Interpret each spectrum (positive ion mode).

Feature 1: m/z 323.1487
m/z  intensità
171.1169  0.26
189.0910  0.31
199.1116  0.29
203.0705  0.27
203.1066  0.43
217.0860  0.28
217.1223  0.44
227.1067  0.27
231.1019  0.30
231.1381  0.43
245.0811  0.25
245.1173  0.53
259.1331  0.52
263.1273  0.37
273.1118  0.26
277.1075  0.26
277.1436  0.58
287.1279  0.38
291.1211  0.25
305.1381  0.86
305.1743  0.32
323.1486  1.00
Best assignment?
The ion is C17H23O6+. Observed at 849 s.
Peak formulas, by exact mass: 171.1169 C13H15+; 189.0910 C12H13O2+; 199.1116 C14H15O+; 203.0705 C12H11O3+; 203.1066 C13H15O2+; 217.0860 C13H13O3+; 217.1223 C14H17O2+; 227.1067 C15H15O2+ (loss of C2H8O4); 231.1019 C14H15O3+ (loss of C3H8O3); 231.1381 C15H19O2+ (loss of C2H4O4); 245.0811 C14H13O4+ (loss of C3H10O2); 245.1173 C15H17O3+ (loss of C2H6O3); 259.1331 C16H19O3+ (loss of CH2O2 + H2O); 263.1273 C15H19O4+ (loss of C2H4O2); 273.1118 C16H17O4+ (loss of CH6O2); 277.1075 C15H17O5+ (loss of C2H6O); 277.1436 C16H21O4+ (loss of CH2O2); 287.1279 C17H19O4+ (loss of 2 H2O); 305.1381 C17H21O5+ (loss of H2O); 323.1486 C17H23O6+ precursor

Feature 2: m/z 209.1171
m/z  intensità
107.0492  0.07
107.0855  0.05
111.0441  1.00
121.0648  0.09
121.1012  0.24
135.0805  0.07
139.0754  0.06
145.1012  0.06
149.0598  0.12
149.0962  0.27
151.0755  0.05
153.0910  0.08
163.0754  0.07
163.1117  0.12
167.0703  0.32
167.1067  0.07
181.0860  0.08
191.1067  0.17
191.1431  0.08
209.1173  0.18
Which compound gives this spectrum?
The ion is C12H17O3+. Observed at 839 s.
Peak formulas, by exact mass: 107.0492 C7H7O+; 107.0855 C8H11+; 111.0441 C6H7O2+ (loss of C6H10O); 121.0648 C8H9O+ (loss of C4H8O2); 121.1012 C9H13+ (loss of C3H4O3); 135.0805 C9H11O+ (loss of C3H6O2); 139.0754 C8H11O2+ (loss of C4H6O); 145.1012 C11H13+ (loss of CH2O2 + H2O); 149.0598 C9H9O2+ (loss of C3H8O); 149.0962 C10H13O+ (loss of C2H4O2); 151.0755 C9H11O2+ (loss of C3H6O); 153.0910 C9H13O2+ (loss of C3H4O); 163.0754 C10H11O2+ (loss of C2H6O); 163.1117 C11H15O+ (loss of CH2O2); 167.0703 C9H11O3+ (loss of C3H6); 167.1067 C10H15O2+ (loss of C2H2O); 181.0860 C10H13O3+ (loss of C2H4); 191.1067 C12H15O2+ (loss of H2O); 209.1173 C12H17O3+ precursor

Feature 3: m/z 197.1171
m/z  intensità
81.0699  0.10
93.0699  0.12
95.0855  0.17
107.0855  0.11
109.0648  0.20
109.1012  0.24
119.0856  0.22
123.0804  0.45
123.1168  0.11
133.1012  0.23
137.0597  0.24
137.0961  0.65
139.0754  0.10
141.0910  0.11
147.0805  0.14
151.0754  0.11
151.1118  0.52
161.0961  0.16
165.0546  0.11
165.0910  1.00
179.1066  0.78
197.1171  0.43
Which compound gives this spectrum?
Level 3: related to the [M+H]+ ion of Methyl jasmonate, CCC=CCC1C(=O)CCC1CC(=O)OC, with -C2H4 (-28.0313 Da). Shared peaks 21, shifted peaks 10. Ion C11H17O3+, neutral C11H16O3. The scaffold is a hypothesis. Observed at 847 s.
Peak formulas, by exact mass: 81.0699 C6H9+; 93.0699 C7H9+; 95.0855 C7H11+; 107.0855 C8H11+ (loss of C3H6O3); 109.0648 C7H9O+ (loss of C4H8O2); 109.1012 C8H13+ (loss of C3H4O3); 119.0856 C9H11+ (loss of C2H6O3); 123.0804 C8H11O+ (loss of C3H6O2); 123.1168 C9H15+ (loss of C2H2O3); 133.1012 C10H13+ (loss of CH2O2 + H2O); 137.0597 C8H9O2+ (loss of C3H8O); 137.0961 C9H13O+ (loss of C2H4O2); 147.0805 C10H11O+ (loss of CH6O2); 151.0754 C9H11O2+ (loss of C2H6O); 151.1118 C10H15O+ (loss of CH2O2); 161.0961 C11H13O+ (loss of 2 H2O); 165.0910 C10H13O2+ (loss of CH4O); 179.1066 C11H15O2+ (loss of H2O); 197.1171 C11H17O3+ precursor

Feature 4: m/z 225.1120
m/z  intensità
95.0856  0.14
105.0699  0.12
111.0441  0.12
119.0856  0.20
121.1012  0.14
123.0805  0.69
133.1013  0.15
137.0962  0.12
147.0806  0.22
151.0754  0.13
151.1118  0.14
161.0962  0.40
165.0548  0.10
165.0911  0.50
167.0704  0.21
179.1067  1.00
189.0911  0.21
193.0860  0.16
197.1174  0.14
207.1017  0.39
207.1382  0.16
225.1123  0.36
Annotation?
The ion is C12H17O4+. Observed at 846 s.
Peak formulas, by exact mass: 95.0856 C7H11+; 105.0699 C8H9+; 111.0441 C6H7O2+; 119.0856 C9H11+; 121.1012 C9H13+; 123.0805 C8H11O+; 133.1013 C10H13+ (loss of C2H4O4); 137.0962 C9H13O+ (loss of C3H4O3); 147.0806 C10H11O+ (loss of C2H6O3); 151.0754 C9H11O2+ (loss of C3H6O2); 151.1118 C10H15O+ (loss of C2H2O3); 161.0962 C11H13O+ (loss of CH2O2 + H2O); 165.0548 C9H9O3+ (loss of C3H8O); 165.0911 C10H13O2+ (loss of C2H4O2); 167.0704 C9H11O3+ (loss of C3H6O); 179.1067 C11H15O2+ (loss of CH2O2); 189.0911 C12H13O2+ (loss of 2 H2O); 193.0860 C11H13O3+ (loss of CH4O); 197.1174 C11H17O3+ (loss of CO); 207.1017 C12H15O3+ (loss of H2O); 225.1123 C12H17O4+ precursor

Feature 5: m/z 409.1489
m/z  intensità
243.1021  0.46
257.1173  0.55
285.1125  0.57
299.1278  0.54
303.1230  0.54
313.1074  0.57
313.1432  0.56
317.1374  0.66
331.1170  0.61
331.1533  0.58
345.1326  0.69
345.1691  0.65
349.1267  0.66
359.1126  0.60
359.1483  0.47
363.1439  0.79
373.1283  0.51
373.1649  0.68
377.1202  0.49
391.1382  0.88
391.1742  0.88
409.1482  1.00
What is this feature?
Likely formula C20H24O9 ([M+H]+, ion C20H25O9+). Observed at 847 s.
Candidates for C20H24O9 [M+H]+, with the chance of each: COC(=O)C(C)C1OC(=O)C=C2C1C(O)C1OC(=O)C3(C)C(O)C4OC4C2(C)C13 (in silico): 0.07; C=C(C(=O)OC)C1CC(=O)CC2OC3C(CC(C)(O)CC2=O)OC(=O)C32OC2C1: 0.05; Eurycomanone, C=C1C(O)C2(O)OCC34C(CC5C(C)=CC(=O)C(O)C5(C)C23)OC(=O)C(O)C14O: 0.03; other: 0.85
Peak formulas, by exact mass: 243.1021 C15H15O3+; 257.1173 C16H17O3+; 285.1125 C17H17O4+; 299.1278 C18H19O4+; 303.1230 C17H19O5+; 313.1074 C18H17O5+ (loss of C2H8O4); 313.1432 C19H21O4+ (loss of CH4O5); 331.1170 C18H19O6+ (loss of C2H6O3); 331.1533 C19H23O5+ (loss of CH2O4); 345.1326 C19H21O6+ (loss of CH2O2 + H2O); 359.1126 C19H19O7+ (loss of CH6O2); 363.1439 C19H23O7+ (loss of CH2O2); 373.1283 C20H21O7+ (loss of 2 H2O); 391.1382 C20H23O8+ (loss of H2O); 409.1482 C20H25O9+ precursor

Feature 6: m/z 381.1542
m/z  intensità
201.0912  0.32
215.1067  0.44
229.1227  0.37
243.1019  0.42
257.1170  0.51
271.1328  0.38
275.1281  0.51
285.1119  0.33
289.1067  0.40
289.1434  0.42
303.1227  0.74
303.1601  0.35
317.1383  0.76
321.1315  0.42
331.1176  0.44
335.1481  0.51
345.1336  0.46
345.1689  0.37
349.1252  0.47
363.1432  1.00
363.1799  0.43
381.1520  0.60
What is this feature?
Unknown. Observed at 848 s.

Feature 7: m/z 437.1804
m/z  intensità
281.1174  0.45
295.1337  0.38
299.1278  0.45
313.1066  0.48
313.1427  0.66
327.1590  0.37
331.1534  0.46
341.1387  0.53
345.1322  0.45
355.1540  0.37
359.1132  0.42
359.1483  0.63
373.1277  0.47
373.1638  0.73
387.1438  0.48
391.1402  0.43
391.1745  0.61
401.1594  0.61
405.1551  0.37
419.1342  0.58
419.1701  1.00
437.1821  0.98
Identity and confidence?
Likely formula C22H28O9 ([M+H]+, ion C22H29O9+). Observed at 846 s.
Peak formulas, by exact mass: 295.1337 C19H19O3+; 299.1278 C18H19O4+; 313.1427 C19H21O4+; 327.1590 C20H23O4+; 331.1534 C19H23O5+; 341.1387 C20H21O5+ (loss of C2H8O4); 355.1540 C21H23O5+ (loss of CH6O4); 359.1132 C19H19O7+ (loss of C3H10O2); 359.1483 C20H23O6+ (loss of C2H6O3); 373.1277 C20H21O7+ (loss of C2H8O2); 373.1638 C21H25O6+ (loss of CH2O2 + H2O); 387.1438 C21H23O7+ (loss of CH6O2); 391.1745 C21H27O7+ (loss of CH2O2); 401.1594 C22H25O7+ (loss of 2 H2O); 405.1551 C21H25O8+ (loss of CH4O); 419.1701 C22H27O8+ (loss of H2O); 437.1821 C22H29O9+ precursor

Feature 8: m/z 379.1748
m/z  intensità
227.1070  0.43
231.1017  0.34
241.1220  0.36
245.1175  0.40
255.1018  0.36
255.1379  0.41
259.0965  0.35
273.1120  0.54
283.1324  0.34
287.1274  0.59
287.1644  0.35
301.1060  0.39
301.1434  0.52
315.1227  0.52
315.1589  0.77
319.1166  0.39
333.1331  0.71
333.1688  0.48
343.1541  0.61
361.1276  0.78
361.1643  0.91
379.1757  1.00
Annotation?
Likely formula C20H26O7 ([M+H]+, ion C20H27O7+). Observed at 832 s.
Peak formulas, by exact mass: 227.1070 C15H15O2+; 231.1017 C14H15O3+; 241.1220 C16H17O2+; 245.1175 C15H17O3+; 255.1379 C17H19O2+; 259.0965 C15H15O4+; 273.1120 C16H17O4+; 283.1324 C18H19O3+ (loss of C2H8O4); 287.1274 C17H19O4+ (loss of C3H8O3); 287.1644 C18H23O3+ (loss of C2H4O4); 301.1434 C18H21O4+ (loss of C2H6O3); 315.1227 C18H19O5+ (loss of C2H8O2); 315.1589 C19H23O4+ (loss of CH2O2 + H2O); 333.1331 C18H21O6+ (loss of C2H6O); 343.1541 C20H23O5+ (loss of 2 H2O); 361.1643 C20H25O6+ (loss of H2O); 379.1757 C20H27O7+ precursor

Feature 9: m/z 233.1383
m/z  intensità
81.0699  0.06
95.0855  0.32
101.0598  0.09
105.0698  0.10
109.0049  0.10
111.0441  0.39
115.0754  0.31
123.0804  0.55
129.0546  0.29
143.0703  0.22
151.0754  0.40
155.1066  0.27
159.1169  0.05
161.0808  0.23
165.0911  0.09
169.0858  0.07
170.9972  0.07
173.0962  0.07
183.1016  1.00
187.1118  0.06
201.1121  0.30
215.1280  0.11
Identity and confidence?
Likely formula C11H20O5 ([M+H]+, ion C11H21O5+). Observed at 841 s.
Peak formulas, by exact mass: 81.0699 C6H9+; 95.0855 C7H11+; 101.0598 C5H9O2+; 105.0698 C8H9+; 111.0441 C6H7O2+; 115.0754 C6H11O2+; 123.0804 C8H11O+; 129.0546 C6H9O3+; 143.0703 C7H11O3+ (loss of C4H10O2); 151.0754 C9H11O2+ (loss of C2H10O3); 155.1066 C9H15O2+ (loss of C2H6O3); 161.0808 C7H13O4+ (loss of C4H8O); 165.0911 C10H13O2+ (loss of CH8O3); 169.0858 C9H13O3+ (loss of C2H8O2); 183.1016 C10H15O3+ (loss of CH6O2); 201.1121 C10H17O4+ (loss of CH4O); 215.1280 C11H19O4+ (loss of H2O)

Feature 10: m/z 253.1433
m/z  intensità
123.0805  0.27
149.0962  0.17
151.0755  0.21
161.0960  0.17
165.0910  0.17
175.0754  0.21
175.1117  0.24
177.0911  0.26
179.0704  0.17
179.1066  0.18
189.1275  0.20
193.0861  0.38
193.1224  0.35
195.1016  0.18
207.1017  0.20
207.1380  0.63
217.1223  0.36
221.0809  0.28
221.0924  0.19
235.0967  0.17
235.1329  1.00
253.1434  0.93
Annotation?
The ion is C14H21O4+. Observed at 839 s.
Peak formulas, by exact mass: 123.0805 C8H11O+; 149.0962 C10H13O+; 151.0755 C9H11O2+; 161.0960 C11H13O+ (loss of C3H8O3); 165.0910 C10H13O2+ (loss of C4H8O2); 175.0754 C11H11O2+ (loss of C3H10O2); 175.1117 C12H15O+ (loss of C2H6O3); 177.0911 C11H13O2+ (loss of C3H8O2); 179.0704 C10H11O3+ (loss of C4H10O); 179.1066 C11H15O2+ (loss of C3H6O2); 189.1275 C13H17O+ (loss of CH2O2 + H2O); 193.0861 C11H13O3+ (loss of C3H8O); 193.1224 C12H17O2+ (loss of C2H4O2); 195.1016 C11H15O3+ (loss of C3H6O); 207.1017 C12H15O3+ (loss of C2H6O); 207.1380 C13H19O2+ (loss of CH2O2); 217.1223 C14H17O2+ (loss of 2 H2O); 235.1329 C14H19O3+ (loss of H2O); 253.1434 C14H21O4+ precursor

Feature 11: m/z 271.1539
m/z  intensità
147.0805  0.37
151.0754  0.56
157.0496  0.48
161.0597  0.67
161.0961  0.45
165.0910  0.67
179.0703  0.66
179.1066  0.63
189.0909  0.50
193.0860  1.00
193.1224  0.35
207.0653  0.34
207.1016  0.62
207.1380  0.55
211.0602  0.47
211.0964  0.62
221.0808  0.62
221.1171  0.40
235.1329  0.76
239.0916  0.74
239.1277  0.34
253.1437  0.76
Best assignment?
Likely formula C14H22O5 ([M+H]+, ion C14H23O5+). Observed at 841 s.
Peak formulas, by exact mass: 147.0805 C10H11O+; 151.0754 C9H11O2+; 157.0496 C7H9O4+; 161.0961 C11H13O+; 165.0910 C10H13O2+; 179.1066 C11H15O2+ (loss of C3H8O3); 189.0909 C12H13O2+ (loss of C2H10O3); 193.0860 C11H13O3+ (loss of C3H10O2); 193.1224 C12H17O2+ (loss of C2H6O3); 207.1016 C12H15O3+ (loss of C2H8O2); 207.1380 C13H19O2+ (loss of CH2O2 + H2O); 211.0964 C11H15O4+ (loss of C3H8O); 221.1171 C13H17O3+ (loss of CH6O2); 235.1329 C14H19O3+ (loss of 2 H2O); 239.1277 C13H19O4+ (loss of CH4O); 253.1437 C14H21O4+ (loss of H2O)

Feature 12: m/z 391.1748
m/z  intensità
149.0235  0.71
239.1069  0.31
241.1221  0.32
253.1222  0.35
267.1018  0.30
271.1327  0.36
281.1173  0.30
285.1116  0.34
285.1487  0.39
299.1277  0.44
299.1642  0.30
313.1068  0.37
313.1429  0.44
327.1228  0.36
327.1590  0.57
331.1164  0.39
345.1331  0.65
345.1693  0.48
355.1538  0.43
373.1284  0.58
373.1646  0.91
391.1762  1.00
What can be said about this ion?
Likely formula C21H26O7 ([M+H]+, ion C21H27O7+). Observed at 839 s.
Peak formulas, by exact mass: 149.0235 C8H5O3+; 239.1069 C16H15O2+; 241.1221 C16H17O2+; 253.1222 C17H17O2+; 271.1327 C17H19O3+; 281.1173 C18H17O3+; 285.1116 C17H17O4+; 285.1487 C18H21O3+; 299.1277 C18H19O4+ (loss of C3H8O3); 299.1642 C19H23O3+ (loss of C2H4O4); 313.1068 C18H17O5+ (loss of C3H10O2); 313.1429 C19H21O4+ (loss of C2H6O3); 327.1228 C19H19O5+ (loss of C2H8O2); 327.1590 C20H23O4+ (loss of CH2O2 + H2O); 345.1331 C19H21O6+ (loss of C2H6O); 345.1693 C20H25O5+ (loss of CH2O2); 355.1538 C21H23O5+ (loss of 2 H2O); 373.1646 C21H25O6+ (loss of H2O); 391.1762 C21H27O7+ precursor

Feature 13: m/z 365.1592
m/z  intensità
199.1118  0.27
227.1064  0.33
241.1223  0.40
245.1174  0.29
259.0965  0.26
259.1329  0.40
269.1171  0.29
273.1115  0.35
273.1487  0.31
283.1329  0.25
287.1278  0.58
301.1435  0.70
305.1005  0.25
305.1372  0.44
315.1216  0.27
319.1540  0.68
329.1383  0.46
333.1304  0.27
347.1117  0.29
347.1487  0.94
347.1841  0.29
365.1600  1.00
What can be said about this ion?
Likely formula C19H24O7 ([M+H]+, ion C19H25O7+). Observed at 847 s.
Peak formulas, by exact mass: 199.1118 C14H15O+; 227.1064 C15H15O2+; 241.1223 C16H17O2+; 245.1174 C15H17O3+; 259.0965 C15H15O4+; 259.1329 C16H19O3+; 269.1171 C17H17O3+ (loss of C2H8O4); 273.1115 C16H17O4+ (loss of C3H8O3); 273.1487 C17H21O3+ (loss of C2H4O4); 283.1329 C18H19O3+ (loss of CH6O4); 287.1278 C17H19O4+ (loss of C2H6O3); 301.1435 C18H21O4+ (loss of CH2O2 + H2O); 319.1540 C18H23O5+ (loss of CH2O2); 329.1383 C19H21O5+ (loss of 2 H2O); 347.1487 C19H23O6+ (loss of H2O); 365.1600 C19H25O7+ precursor

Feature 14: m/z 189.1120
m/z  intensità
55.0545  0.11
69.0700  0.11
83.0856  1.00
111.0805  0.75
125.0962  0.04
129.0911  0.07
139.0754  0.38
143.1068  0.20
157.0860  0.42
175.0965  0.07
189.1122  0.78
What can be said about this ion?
The ion is C9H17O4+. Observed at 846 s.
Peak formulas, by exact mass: 55.0545 C4H7+; 69.0700 C5H9+; 83.0856 C6H11+; 111.0805 C7H11O+ (loss of C2H6O3); 125.0962 C8H13O+ (loss of CH2O2 + H2O); 129.0911 C7H13O2+ (loss of C2H4O2); 139.0754 C8H11O2+ (loss of CH6O2); 143.1068 C8H15O2+ (loss of CH2O2); 157.0860 C8H13O3+ (loss of CH4O); 175.0965 C8H15O4+ (loss of CH2); 189.1122 C9H17O4+ precursor

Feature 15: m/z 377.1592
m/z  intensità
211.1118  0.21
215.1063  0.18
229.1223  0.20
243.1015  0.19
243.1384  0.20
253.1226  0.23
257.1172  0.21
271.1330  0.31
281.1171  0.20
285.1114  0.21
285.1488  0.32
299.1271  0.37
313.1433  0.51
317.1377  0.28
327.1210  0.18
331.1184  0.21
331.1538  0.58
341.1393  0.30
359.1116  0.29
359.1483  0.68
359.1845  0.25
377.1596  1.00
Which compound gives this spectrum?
The ion is C20H25O7+. Observed at 846 s.
Peak formulas, by exact mass: 211.1118 C15H15O+; 215.1063 C14H15O2+; 229.1223 C15H17O2+; 243.1015 C15H15O3+; 243.1384 C16H19O2+; 253.1226 C17H17O2+; 257.1172 C16H17O3+; 271.1330 C17H19O3+; 281.1171 C18H17O3+ (loss of C2H8O4); 285.1114 C17H17O4+ (loss of C3H8O3); 285.1488 C18H21O3+ (loss of C2H4O4); 299.1271 C18H19O4+ (loss of C2H6O3); 313.1433 C19H21O4+ (loss of CH2O2 + H2O); 317.1377 C18H21O5+ (loss of C2H4O2); 331.1184 C18H19O6+ (loss of C2H6O); 331.1538 C19H23O5+ (loss of CH2O2); 341.1393 C20H21O5+ (loss of 2 H2O); 359.1483 C20H23O6+ (loss of H2O); 377.1596 C20H25O7+ precursor

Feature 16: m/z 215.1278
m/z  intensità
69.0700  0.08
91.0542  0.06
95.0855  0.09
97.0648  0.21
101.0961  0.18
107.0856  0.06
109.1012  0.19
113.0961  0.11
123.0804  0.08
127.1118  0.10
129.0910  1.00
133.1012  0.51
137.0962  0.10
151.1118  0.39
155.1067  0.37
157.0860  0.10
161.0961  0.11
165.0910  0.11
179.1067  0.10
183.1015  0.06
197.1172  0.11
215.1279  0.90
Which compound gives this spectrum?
The ion is C11H19O4+. Observed at 835 s.
Peak formulas, by exact mass: 69.0700 C5H9+; 91.0542 C7H7+; 95.0855 C7H11+; 97.0648 C6H9O+; 101.0961 C6H13O+; 107.0856 C8H11+; 109.1012 C8H13+; 113.0961 C7H13O+; 123.0804 C8H11O+ (loss of C3H8O3); 127.1118 C8H15O+ (loss of C3H4O3); 129.0910 C7H13O2+ (loss of C4H6O2); 133.1012 C10H13+ (loss of CH6O4); 137.0962 C9H13O+ (loss of C2H6O3); 151.1118 C10H15O+ (loss of CH2O2 + H2O); 155.1067 C9H15O2+ (loss of C2H4O2); 157.0860 C8H13O3+ (loss of C3H6O); 161.0961 C11H13O+ (loss of 3 H2O); 165.0910 C10H13O2+ (loss of CH6O2); 179.1067 C11H15O2+ (loss of 2 H2O); 183.1015 C10H15O3+ (loss of CH4O); 197.1172 C11H17O3+ (loss of H2O); 215.1279 C11H19O4+ precursor

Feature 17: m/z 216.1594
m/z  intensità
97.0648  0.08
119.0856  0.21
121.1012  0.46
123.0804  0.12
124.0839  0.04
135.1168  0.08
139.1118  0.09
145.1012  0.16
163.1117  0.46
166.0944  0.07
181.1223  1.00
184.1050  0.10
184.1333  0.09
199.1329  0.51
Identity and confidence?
Likely formula C11H18O3 ([M+NH4]+, ion C11H22NO3+). Observed at 843 s.
Candidates for C11H18O3 [M+NH4]+, with the chance of each: 5-(6-oxoheptyl)oxolan-2-one, CC(=O)CCCCCC1CCC(=O)O1: 0.30; undecane-2,5,10-trione, CC(=O)CCCCC(=O)CCC(C)=O: 0.12; CC(=O)CCCCC1OC(=O)CC1C (in silico): 0.04; other: 0.54
Peak formulas, by exact mass: 97.0648 C6H9O+; 119.0856 C9H11+ (loss of C2H11NO3); 121.1012 C9H13+ (loss of C2H9NO3); 123.0804 C8H11O+ (loss of C3H11NO2); 135.1168 C10H15+ (loss of CH7NO3); 139.1118 C9H15O+ (loss of C2H7NO2); 145.1012 C11H13+ (loss of H9NO3); 163.1117 C11H15O+ (loss of 2 H2O + NH3); 181.1223 C11H17O2+ (loss of H2O + NH3); 184.1333 C10H18NO2+ (loss of CH4O); 199.1329 C11H19O3+ (loss of NH3)

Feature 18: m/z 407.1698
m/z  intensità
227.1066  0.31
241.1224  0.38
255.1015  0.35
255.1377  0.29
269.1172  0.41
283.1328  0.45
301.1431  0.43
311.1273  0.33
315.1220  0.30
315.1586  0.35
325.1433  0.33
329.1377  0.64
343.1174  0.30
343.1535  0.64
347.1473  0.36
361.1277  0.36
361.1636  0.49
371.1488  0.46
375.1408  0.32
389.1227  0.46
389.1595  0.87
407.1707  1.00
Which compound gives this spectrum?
Likely formula C21H26O8 ([M+H]+, ion C21H27O8+). Observed at 839 s.
Peak formulas, by exact mass: 227.1066 C15H15O2+; 241.1224 C16H17O2+; 255.1015 C16H15O3+; 255.1377 C17H19O2+; 269.1172 C17H17O3+; 283.1328 C18H19O3+; 301.1431 C18H21O4+; 311.1273 C19H19O4+ (loss of C2H8O4); 315.1220 C18H19O5+ (loss of C3H8O3); 315.1586 C19H23O4+ (loss of C2H4O4); 325.1433 C20H21O4+ (loss of CH6O4); 329.1377 C19H21O5+ (loss of C2H6O3); 343.1174 C19H19O6+ (loss of C2H8O2); 343.1535 C20H23O5+ (loss of CH2O2 + H2O); 361.1277 C19H21O7+ (loss of C2H6O); 371.1488 C21H23O6+ (loss of 2 H2O); 389.1595 C21H25O7+ (loss of H2O); 407.1707 C21H27O8+ precursor

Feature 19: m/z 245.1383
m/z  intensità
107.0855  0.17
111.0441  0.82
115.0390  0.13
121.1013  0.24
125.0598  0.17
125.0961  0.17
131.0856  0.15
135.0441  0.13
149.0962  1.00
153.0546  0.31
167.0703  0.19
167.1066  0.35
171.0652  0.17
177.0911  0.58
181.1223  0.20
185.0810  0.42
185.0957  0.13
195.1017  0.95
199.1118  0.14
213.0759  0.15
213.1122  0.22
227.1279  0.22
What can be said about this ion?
Likely formula C12H20O5 ([M+H]+, ion C12H21O5+). Observed at 837 s.
Peak formulas, by exact mass: 107.0855 C8H11+; 111.0441 C6H7O2+; 115.0390 C5H7O3+; 121.1013 C9H13+; 125.0598 C7H9O2+; 125.0961 C8H13O+; 131.0856 C10H11+; 149.0962 C10H13O+ (loss of C2H8O4); 167.0703 C9H11O3+ (loss of C3H10O2); 167.1066 C10H15O2+ (loss of C2H6O3); 171.0652 C8H11O4+ (loss of C4H10O); 177.0911 C11H13O2+ (loss of CH8O3); 181.1223 C11H17O2+ (loss of CH2O2 + H2O); 185.0810 C9H13O4+ (loss of C3H8O); 195.1017 C11H15O3+ (loss of CH6O2); 213.1122 C11H17O4+ (loss of CH4O); 227.1279 C12H19O4+ (loss of H2O)

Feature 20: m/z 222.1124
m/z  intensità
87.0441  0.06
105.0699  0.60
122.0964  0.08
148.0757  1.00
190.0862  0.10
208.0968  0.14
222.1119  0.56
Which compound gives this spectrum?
Likely formula C12H15NO3 ([M+H]+, ion C12H16NO3+). Likely class: Fatty Acyls. Observed at 836 s.
Candidates for C12H15NO3 [M+H]+, with the chance of each: methyl 3-oxo-3-(2-phenylethylamino)propanoate, COC(=O)CC(=O)NCCc1ccccc1: 0.18; O=C(O)CCC(=O)NCCc1ccccc1: 0.04; other: 0.78
Peak formulas, by exact mass: 87.0441 C4H7O2+; 105.0699 C8H9+; 122.0964 C8H12N+; 148.0757 C9H10NO+ (loss of C3H6O2); 190.0862 C11H12NO2+ (loss of CH4O); 208.0968 C11H14NO3+ (loss of CH2); 222.1119 C12H16NO3+ precursor

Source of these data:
Source given for the study: environmental samples
Extract: PPL solid-phase extraction
Method: laboratory 24
Material: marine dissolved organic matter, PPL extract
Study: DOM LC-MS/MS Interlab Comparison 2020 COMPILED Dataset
